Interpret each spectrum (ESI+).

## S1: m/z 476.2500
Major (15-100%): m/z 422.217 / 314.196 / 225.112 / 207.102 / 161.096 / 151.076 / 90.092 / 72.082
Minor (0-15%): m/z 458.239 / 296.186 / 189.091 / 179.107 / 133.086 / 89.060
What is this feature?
Ion formula C22H38NO10+; adduct and structure open. Estimated probability 0.99. Retention time: 239 s.
Peak formulas, by exact mass: 458.239 = C22H36NO9+ (H2O lost) | 422.217 = C22H32NO7+ (3 H2O lost) | 314.196 = C16H28NO5+ | 296.186 = C16H26NO4+ | 225.112 = C12H17O4+ | 207.102 = C12H15O3+ | 189.091 = C12H13O2+ | 179.107 = C11H15O2+ | 161.096 = C11H13O+ | 151.076 = C9H11O2+ | 133.086 = C6H13O3+ | 90.092 = C4H12NO+ | 89.060 = C4H9O2+ | 72.082 = C4H10N+

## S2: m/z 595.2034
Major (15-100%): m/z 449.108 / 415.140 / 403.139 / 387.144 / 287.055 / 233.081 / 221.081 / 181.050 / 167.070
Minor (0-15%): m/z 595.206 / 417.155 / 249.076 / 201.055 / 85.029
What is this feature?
Ion formula C28H35O14+; adduct and structure open. Estimated probability 1.00. Retention time: 241 s.
Peak formulas, by exact mass: 595.206 = C28H35O14+ precursor | 449.108 = C21H21O11+ | 417.155 = C22H25O8+ | 415.140 = C22H23O8+ | 403.139 = C21H23O8+ | 387.144 = C21H23O7+ | 287.055 = C15H11O6+ | 249.076 = C13H13O5+ | 233.081 = C13H13O4+ | 221.081 = C12H13O4+ | 201.055 = C12H9O3+ | 181.050 = C9H9O4+ | 167.070 = C9H11O3+ | 85.029 = C4H5O2+

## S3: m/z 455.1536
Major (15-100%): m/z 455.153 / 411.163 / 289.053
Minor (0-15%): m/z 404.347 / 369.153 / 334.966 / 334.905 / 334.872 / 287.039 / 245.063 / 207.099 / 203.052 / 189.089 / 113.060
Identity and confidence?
C19H28NaO11+; most likely C19H28O11 as [M+Na]+. No structure assigned. Estimated probability 0.93. Retention time: 225 s.
Peak formulas, by exact mass: 455.153 = C19H28NaO11+ precursor | 411.163 = C18H28NaO9+ (CO2 lost) | 369.153 = C16H26NaO8+ (C3H2O3 lost) | 289.053 = C9H14NaO9+ | 245.063 = C8H14NaO7+ | 207.099 = C10H16NaO3+ | 203.052 = C6H12NaO6+ | 189.089 = C10H14NaO2+ | 113.060 = C6H9O2+

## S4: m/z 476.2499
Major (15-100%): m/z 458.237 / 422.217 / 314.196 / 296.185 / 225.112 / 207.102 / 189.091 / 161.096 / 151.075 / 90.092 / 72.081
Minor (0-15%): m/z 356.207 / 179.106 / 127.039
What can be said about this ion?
Ion formula C22H38NO10+; adduct and structure open. Estimated probability 0.99. Retention time: 242 s.
Peak formulas, by exact mass: 422.217 = C22H32NO7+ (3 H2O lost) | 356.207 = C18H30NO6+ | 314.196 = C16H28NO5+ | 296.185 = C16H26NO4+ | 225.112 = C12H17O4+ | 207.102 = C12H15O3+ | 189.091 = C12H13O2+ | 179.106 = C11H15O2+ | 161.096 = C11H13O+ | 151.075 = C9H11O2+ | 127.039 = C6H7O3+ | 90.092 = C4H12NO+ | 72.081 = C4H10N+

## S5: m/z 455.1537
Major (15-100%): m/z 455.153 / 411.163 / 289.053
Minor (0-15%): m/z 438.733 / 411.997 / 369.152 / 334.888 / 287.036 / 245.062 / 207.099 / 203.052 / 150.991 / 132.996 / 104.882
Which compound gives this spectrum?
C19H28NaO11+; most likely C19H28O11 as [M+Na]+. No structure assigned. Estimated probability 0.92. Retention time: 224 s.
Peak formulas, by exact mass: 455.153 = C19H28NaO11+ precursor | 411.163 = C18H28NaO9+ (CO2 lost) | 369.152 = C16H26NaO8+ (C3H2O3 lost) | 289.053 = C9H14NaO9+ | 207.099 = C10H16NaO3+ | 203.052 = C6H12NaO6+

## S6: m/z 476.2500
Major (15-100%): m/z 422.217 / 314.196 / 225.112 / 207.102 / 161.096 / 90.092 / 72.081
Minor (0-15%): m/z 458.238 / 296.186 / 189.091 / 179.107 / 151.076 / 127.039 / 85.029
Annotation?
Ion formula C22H38NO10+; adduct and structure open. Estimated probability 0.99. Retention time: 241 s.
Peak formulas, by exact mass: 458.238 = C22H36NO9+ (H2O lost) | 422.217 = C22H32NO7+ (3 H2O lost) | 314.196 = C16H28NO5+ | 296.186 = C16H26NO4+ | 225.112 = C12H17O4+ | 207.102 = C12H15O3+ | 189.091 = C12H13O2+ | 179.107 = C11H15O2+ | 161.096 = C11H13O+ | 151.076 = C9H11O2+ | 127.039 = C6H7O3+ | 90.092 = C4H12NO+ | 85.029 = C4H5O2+ | 72.081 = C4H10N+

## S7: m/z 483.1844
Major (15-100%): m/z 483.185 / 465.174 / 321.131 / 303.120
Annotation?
C21H32NaO11+; most likely C21H32O11 as [M+Na]+. No structure assigned. Estimated probability 0.97. Retention time: 242 s.
Peak formulas, by exact mass: 483.185 = C21H32NaO11+ precursor | 465.174 = C21H30NaO10+ (H2O lost) | 321.131 = C15H22NaO6+ | 303.120 = C15H20NaO5+

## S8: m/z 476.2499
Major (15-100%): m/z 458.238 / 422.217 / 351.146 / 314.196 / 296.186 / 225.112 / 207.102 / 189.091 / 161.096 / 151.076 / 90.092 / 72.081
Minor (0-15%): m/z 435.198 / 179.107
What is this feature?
Ion formula C22H38NO10+; adduct and structure open. Estimated probability 0.99. Retention time: 236 s.
Peak formulas, by exact mass: 458.238 = C22H36NO9+ (H2O lost) | 422.217 = C22H32NO7+ (3 H2O lost) | 314.196 = C16H28NO5+ | 296.186 = C16H26NO4+ | 225.112 = C12H17O4+ | 207.102 = C12H15O3+ | 189.091 = C12H13O2+ | 179.107 = C11H15O2+ | 161.096 = C11H13O+ | 151.076 = C9H11O2+ | 90.092 = C4H12NO+ | 72.081 = C4H10N+

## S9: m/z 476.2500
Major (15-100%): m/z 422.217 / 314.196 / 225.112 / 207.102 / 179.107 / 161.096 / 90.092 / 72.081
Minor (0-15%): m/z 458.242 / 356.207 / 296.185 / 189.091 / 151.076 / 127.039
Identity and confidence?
Ion formula C22H38NO10+; adduct and structure open. Estimated probability 0.99. Retention time: 237 s.
Peak formulas, by exact mass: 422.217 = C22H32NO7+ (3 H2O lost) | 356.207 = C18H30NO6+ | 314.196 = C16H28NO5+ | 296.185 = C16H26NO4+ | 225.112 = C12H17O4+ | 207.102 = C12H15O3+ | 189.091 = C12H13O2+ | 179.107 = C11H15O2+ | 161.096 = C11H13O+ | 151.076 = C9H11O2+ | 127.039 = C6H7O3+ | 90.092 = C4H12NO+ | 72.081 = C4H10N+

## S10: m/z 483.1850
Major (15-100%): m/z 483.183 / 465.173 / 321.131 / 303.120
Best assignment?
C21H32NaO11+; most likely C21H32O11 as [M+Na]+. No structure assigned. Estimated probability 0.97. Retention time: 239 s.
Peak formulas, by exact mass: 483.183 = C21H32NaO11+ precursor | 465.173 = C21H30NaO10+ (H2O lost) | 321.131 = C15H22NaO6+ | 303.120 = C15H20NaO5+

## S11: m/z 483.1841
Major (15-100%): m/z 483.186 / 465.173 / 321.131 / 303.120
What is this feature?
C21H32NaO11+; most likely C21H32O11 as [M+Na]+. No structure assigned. Estimated probability 0.97. Retention time: 243 s.
Peak formulas, by exact mass: 483.186 = C21H32NaO11+ precursor | 465.173 = C21H30NaO10+ (H2O lost) | 321.131 = C15H22NaO6+ | 303.120 = C15H20NaO5+

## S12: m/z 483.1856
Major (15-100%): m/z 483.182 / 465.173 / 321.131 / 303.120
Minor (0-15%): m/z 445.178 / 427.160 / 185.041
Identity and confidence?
C21H32NaO11+; most likely C21H32O11 as [M+Na]+. No structure assigned. Estimated probability 0.96. Retention time: 238 s.
Peak formulas, by exact mass: 483.182 = C21H32NaO11+ precursor | 465.173 = C21H30NaO10+ (H2O lost) | 321.131 = C15H22NaO6+ | 303.120 = C15H20NaO5+

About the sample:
Organism: Pycnanthemum virginianum
Instrument: Orbitrap Fusion
Setting: botanical garden, adult live plants
Material: flower
Study: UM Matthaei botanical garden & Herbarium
Tags: Plant peptides
MassIVE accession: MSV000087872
